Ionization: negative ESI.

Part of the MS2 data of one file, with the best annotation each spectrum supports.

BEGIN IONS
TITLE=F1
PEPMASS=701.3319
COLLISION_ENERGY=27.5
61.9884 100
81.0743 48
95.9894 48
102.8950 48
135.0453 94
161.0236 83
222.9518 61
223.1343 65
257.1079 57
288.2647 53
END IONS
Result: Unassigned.

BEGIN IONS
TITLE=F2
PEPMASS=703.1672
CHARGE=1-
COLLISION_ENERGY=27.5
72.9932 13 C2HO3-
123.0453 6 C7H7O2-
133.0297 23 C8H5O2-
135.0455 15 C8H7O2-
161.0246 100 C9H5O3-
162.0281 5
179.0351 14 C9H7O4-
197.0457 18 C9H9O5-
341.0671 3
359.0776 59 C18H15O8-
360.0809 3
END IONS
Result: Likely formula C36H32O15 ([M-H]-, ion C36H31O15-). Estimated probability 1.00.

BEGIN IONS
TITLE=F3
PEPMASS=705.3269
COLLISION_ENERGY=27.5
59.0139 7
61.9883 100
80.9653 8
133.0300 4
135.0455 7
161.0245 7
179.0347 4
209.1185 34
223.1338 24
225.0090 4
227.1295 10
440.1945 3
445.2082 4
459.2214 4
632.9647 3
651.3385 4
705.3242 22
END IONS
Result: Unknown.

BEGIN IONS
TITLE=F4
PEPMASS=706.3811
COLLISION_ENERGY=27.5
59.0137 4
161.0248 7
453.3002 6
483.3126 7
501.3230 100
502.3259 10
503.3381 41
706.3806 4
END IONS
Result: Unassigned.

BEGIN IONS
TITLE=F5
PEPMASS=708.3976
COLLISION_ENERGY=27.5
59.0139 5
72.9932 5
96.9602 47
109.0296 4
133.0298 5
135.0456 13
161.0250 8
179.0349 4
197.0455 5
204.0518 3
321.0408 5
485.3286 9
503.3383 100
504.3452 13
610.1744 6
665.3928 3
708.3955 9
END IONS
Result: Not annotated.
